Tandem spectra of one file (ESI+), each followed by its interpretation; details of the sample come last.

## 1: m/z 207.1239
strong (>30%): 148.087 [C8H10N3+ (C2H5NO lost)] 165.114 [C8H13N4+ (C2H2O lost)] 166.098 [C8H12N3O+ (C2H3N lost)] 207.124 [C10H15N4O+ precursor]
medium (5-30%): 58.066 [C3H8N+] 83.061 [C4H7N2+] 84.045 [C4H6NO+] 115.964 123.044 124.087 [C6H10N3+ (C4H5NO lost)] 125.071 [C6H9N2O+ (C4H6N2 lost)] 133.975 149.060 190.097 [C10H12N3O+ (NH3 lost)]
weak (<5%): 149.107 [C9H13N2+ (CH2N2O lost)] 166.119 189.090
Assignment: The ion is C10H15N4O+. Confidence 1.00. RT = 11.8 min

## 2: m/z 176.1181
strong (>30%): 176.118 [C10H14N3+ precursor]
medium (5-30%): 136.087 [C7H10N3+ (C3H4 lost)]
weak (<5%): 52.988 89.060 133.076 [C8H9N2+ (C2H5N lost)] 134.071 [C7H8N3+ (C3H6 lost)] 135.003 135.092 [C8H11N2+ (C2H3N lost)] 136.099 [C8H12N2+•] 137.094 [C7H11N3+•] 148.087 [C8H10N3+ (C2H4 lost)] 148.111 149.107 [C9H13N2+ (HCN lost)] 153.980 158.072
Assignment: The ion is C10H14N3+. Confidence 0.98. RT = 11.8 min

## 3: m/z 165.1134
strong (>30%): 83.061 [C4H7N2+ (C4H6N2 lost)] 124.087 [C6H10N3+ (C2H3N lost)] 148.087 [C8H10N3+ (NH3 lost)] 165.113 [C8H13N4+ precursor]
medium (5-30%): 59.061 [C2H7N2+] 84.045 107.061 [C6H7N2+ (C2H6N2 lost)] 123.092 [C7H11N2+ (CH2N2 lost)] 125.071 125.082 [C5H9N4+ (C3H4 lost)] 147.092
weak (<5%): 115.964 149.071
Assignment: The ion is C8H13N4+. Confidence 1.00. RT = 11.8 min

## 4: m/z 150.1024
strong (>30%): 150.102 [C8H12N3+ precursor]
medium (5-30%): 109.076 [C6H9N2+ (C2H3N lost)] 110.060 110.084 122.097 123.092 [C7H11N2+ (HCN lost)] 133.076 [C8H9N2+ (NH3 lost)] 134.071 [C7H8N3+ (CH4 lost)]
weak (<5%): 68.050 [C4H6N+ (C4H6N2 lost)] 69.045 [C3H5N2+ (C5H7N lost)] 82.066 [C5H8N+ (C3H4N2 lost)] 83.061 [C4H7N2+ (C4H5N lost)] 93.045 [C5H5N2+ (C3H7N lost)] 107.061 [C6H7N2+ (C2H5N lost)] 107.073 108.081 [C7H10N+ (CH2N2 lost)] 108.904 110.073
Assignment: The ion is C8H12N3+. Confidence 1.00. RT = 11.8 min

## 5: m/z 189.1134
strong (>30%): 107.061 [C6H7N2+ (C4H6N2 lost)] 148.087 [C8H10N3+ (C2H3N lost)] 189.114 [C10H13N4+ precursor]
medium (5-30%): 149.082 172.086
weak (<5%): 97.920 147.931
Assignment: The ion is C10H13N4+. Confidence 0.99. RT = 11.8 min

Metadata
Organism: Rattus norvegicus
Acquired on: Q Exactive
Study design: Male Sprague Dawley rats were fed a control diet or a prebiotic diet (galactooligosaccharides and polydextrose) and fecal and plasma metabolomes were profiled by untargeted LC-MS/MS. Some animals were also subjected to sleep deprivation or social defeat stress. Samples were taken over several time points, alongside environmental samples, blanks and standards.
Sample: treatment: control diet; material: blood plasma; sleep: sleep deprivation; latitude and longitude as deposited: 42.06 N, 87.67 W; extract: methanol-water methanol-water (4:1); method: C18 reverse phase, positive mode, Q Exactive; time: time point 4; strain: Sprague Dawley
Data set: ONR Primary - Stool and Plasma
Accession: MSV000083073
